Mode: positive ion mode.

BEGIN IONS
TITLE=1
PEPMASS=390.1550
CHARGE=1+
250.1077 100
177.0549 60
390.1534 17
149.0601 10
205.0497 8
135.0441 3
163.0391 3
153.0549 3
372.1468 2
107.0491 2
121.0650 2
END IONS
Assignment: Assigned ions: 250.1077 C13H16NO4+, 177.0549 C10H9O3+, 149.0601 C9H9O2+. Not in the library, but it fragments like Puerins I-IV (CCN1C(=O)CCC1c1c(O)cc(O)c2c1OC(c1ccc(O)c(O)c1)C(O)C2) offset by -12.0000 = -C. 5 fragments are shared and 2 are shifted. So [M+H]+ of C20H23NO7. The formula is firmer than the structure. RT 799 s.

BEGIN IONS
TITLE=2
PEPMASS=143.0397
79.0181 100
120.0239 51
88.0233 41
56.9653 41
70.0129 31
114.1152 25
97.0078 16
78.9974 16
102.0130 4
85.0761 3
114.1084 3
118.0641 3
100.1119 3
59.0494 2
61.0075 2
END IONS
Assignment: No confident match or formula. RT 736 s.

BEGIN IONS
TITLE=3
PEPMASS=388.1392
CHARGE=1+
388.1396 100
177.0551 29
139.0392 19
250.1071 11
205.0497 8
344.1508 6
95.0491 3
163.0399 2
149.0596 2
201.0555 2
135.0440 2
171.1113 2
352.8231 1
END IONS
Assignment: Main product ions: 177.0551 C10H9O3+, 139.0392 C7H7O3+. Composition C20H22NO7+; not identified further. RT 824 s.

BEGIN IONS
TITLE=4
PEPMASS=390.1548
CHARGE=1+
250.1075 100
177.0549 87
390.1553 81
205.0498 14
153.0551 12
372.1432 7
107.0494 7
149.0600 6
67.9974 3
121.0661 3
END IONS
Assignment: Main product ions: 250.1075 C13H16NO4+, 205.0498 C11H9O4+, 177.0549 C10H9O3+, 153.0551 C8H9O3+. C20H24NO7+; most likely C20H23NO7 as [M+H]+. No structure assigned. RT 872 s.

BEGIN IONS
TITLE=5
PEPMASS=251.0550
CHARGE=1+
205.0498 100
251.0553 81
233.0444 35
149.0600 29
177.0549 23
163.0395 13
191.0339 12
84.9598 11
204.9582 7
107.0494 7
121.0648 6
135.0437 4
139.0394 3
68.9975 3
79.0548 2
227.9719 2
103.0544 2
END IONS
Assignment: Main product ions: 233.0444 C12H9O5+, 205.0498 C11H9O4+. C12H11O6+; most likely C12H10O6 as [M+H]+. No structure assigned. RT 927 s.

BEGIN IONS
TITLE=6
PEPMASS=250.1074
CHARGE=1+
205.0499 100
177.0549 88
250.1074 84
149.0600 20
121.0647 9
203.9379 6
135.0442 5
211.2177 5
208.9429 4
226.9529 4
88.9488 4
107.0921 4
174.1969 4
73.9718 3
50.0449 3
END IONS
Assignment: Peaks explained: 205.0499 C11H9O4+, 177.0549 C10H9O3+. Tentative composition C13H16NO4+. RT 763 s.

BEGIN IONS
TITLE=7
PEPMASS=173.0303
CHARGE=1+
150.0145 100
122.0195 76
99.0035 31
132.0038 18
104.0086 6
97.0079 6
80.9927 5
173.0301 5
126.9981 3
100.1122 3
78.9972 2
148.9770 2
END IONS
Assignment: Unassigned. RT 815 s.

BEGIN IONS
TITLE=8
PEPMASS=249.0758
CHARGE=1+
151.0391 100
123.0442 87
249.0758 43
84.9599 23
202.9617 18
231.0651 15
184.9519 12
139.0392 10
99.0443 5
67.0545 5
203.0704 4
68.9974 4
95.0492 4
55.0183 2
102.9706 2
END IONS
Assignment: Fragments: 151.0391 C8H7O3+, 123.0442 C7H7O2+. C13H13O5+; most likely C13H12O5 as [M+H]+. No structure assigned. RT 896 s.
Possible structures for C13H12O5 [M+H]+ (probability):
xanthocerin, CC1=CC(=O)OC2Cc3c(O)cc(O)cc3OC12 0.06
2-[(3,5-dihydroxyphenyl)methyl]benzene-1,3,5-triol, Oc1cc(O)cc(Cc2c(O)cc(O)cc2O)c1 0.05
other 0.89

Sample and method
Sample origin: Camellia sinensis
Instrument: Thermo Q-Exactive Focus
Time: 6 years storage
Material: dark tea leaves
Treatment: Liubao tea
Factory: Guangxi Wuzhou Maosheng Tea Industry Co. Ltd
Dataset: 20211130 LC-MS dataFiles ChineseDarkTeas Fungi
